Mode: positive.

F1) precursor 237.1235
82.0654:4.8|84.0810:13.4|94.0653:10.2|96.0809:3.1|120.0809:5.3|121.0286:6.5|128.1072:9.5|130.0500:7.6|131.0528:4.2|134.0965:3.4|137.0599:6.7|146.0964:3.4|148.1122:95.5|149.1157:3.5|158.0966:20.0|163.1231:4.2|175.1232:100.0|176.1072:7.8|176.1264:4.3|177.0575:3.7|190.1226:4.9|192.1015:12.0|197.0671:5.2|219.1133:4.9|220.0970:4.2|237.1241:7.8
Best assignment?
Ion formula C12H17N2O3+; adduct and structure open. Confidence 1.00. RT = 1.0 min.
Fragment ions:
- m/z 237.1241 precursor
- m/z 220.0970 C12H14NO3+
- m/z 219.1133 C12H15N2O2+
- m/z 192.1015 C11H14NO2+
- m/z 176.1072 C11H14NO+
- m/z 175.1232 C11H15N2+
- m/z 163.1231 C10H15N2+
- m/z 158.0966 C11H12N+
- m/z 148.1122 C10H14N+
- m/z 137.0599 C8H9O2+
- m/z 130.0500 C5H8NO3+
- m/z 128.1072 C7H14NO+
- m/z 121.0286 C7H5O2+
- m/z 120.0809 C8H10N+
- m/z 94.0653 C6H8N+
- m/z 84.0810 C5H10N+
- m/z 82.0654 C5H8N+
Candidates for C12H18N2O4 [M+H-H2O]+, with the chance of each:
- pyrraline, NC(CCCCn1c(C=O)ccc1CO)C(=O)O (25%)
- other (75%)

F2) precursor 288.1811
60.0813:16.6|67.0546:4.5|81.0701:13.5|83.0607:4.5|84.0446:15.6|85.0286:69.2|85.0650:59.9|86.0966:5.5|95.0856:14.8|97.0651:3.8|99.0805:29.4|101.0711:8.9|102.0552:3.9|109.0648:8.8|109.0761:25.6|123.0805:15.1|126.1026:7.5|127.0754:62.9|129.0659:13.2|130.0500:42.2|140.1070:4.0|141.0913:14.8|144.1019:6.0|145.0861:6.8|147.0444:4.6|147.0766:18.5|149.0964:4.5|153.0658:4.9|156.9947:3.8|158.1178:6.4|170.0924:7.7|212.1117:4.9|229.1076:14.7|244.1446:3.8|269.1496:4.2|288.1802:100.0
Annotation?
Lipid: CAR 7:1;O (C14H25NO5, [M+H]+). RT = 1.1 min.
Fragment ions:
- m/z 288.1802 precursor
- m/z 229.1076 C11H17O5+
- m/z 158.1178 C8H16NO2+
- m/z 149.0964 C10H13O+
- m/z 147.0444 C9H7O2+
- m/z 145.0861 C7H13O3+
- m/z 144.1019 C7H14NO2+
- m/z 141.0913 C8H13O2+
- m/z 140.1070 C8H14NO+
- m/z 130.0500 C5H8NO3+
- m/z 127.0754 C7H11O2+
- m/z 123.0805 C8H11O+
- m/z 109.0648 C7H9O+
- m/z 102.0552 C4H8NO2+
- m/z 99.0805 C6H11O+
- m/z 97.0651 C6H9O+
- m/z 95.0856 C7H11+
- m/z 86.0966 C5H12N+
- m/z 85.0650 C5H9O+
- m/z 85.0286 C4H5O2+
- m/z 84.0446 C4H6NO+
- m/z 81.0701 C6H9+
- m/z 67.0546 C5H7+
- m/z 60.0813 C3H10N+

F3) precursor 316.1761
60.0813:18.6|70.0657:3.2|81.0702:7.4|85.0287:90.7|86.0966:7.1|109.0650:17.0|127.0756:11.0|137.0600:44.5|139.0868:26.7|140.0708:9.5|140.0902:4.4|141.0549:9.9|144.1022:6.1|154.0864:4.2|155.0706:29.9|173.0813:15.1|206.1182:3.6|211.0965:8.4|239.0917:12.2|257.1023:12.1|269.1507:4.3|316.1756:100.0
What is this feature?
Lipid: CAR 8:2;O2 (C15H25NO6, [M+H]+). RT = 1.0 min.
Fragment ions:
- m/z 316.1756 precursor
- m/z 257.1023 C12H17O6+
- m/z 239.0917 C12H15O5+
- m/z 211.0965 C11H15O4+
- m/z 206.1182 C12H16NO2+
- m/z 173.0813 C8H13O4+
- m/z 155.0706 C8H11O3+
- m/z 154.0864 C8H12NO2+
- m/z 144.1022 C7H14NO2+
- m/z 141.0549 C7H9O3+
- m/z 140.0708 C7H10NO2+
- m/z 137.0600 C8H9O2+
- m/z 127.0756 C7H11O2+
- m/z 109.0650 C7H9O+
- m/z 86.0966 C5H12N+
- m/z 85.0287 C4H5O2+
- m/z 81.0702 C6H9+
- m/z 60.0813 C3H10N+

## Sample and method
Organism: Homo sapiens
Acquired on: Q Exactive
Preparation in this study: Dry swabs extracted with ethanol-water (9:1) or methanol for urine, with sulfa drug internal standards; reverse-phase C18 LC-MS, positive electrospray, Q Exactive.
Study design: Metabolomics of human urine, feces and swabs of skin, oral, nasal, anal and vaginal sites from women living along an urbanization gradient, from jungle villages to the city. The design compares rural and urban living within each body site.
Material: urine
Extract: methanol
Clinical group: healthy
Method: C18 positive ESI, Q Exactive
Study: Amerindians UrbanizationGradient
Keywords: feces, urine, skin, urban
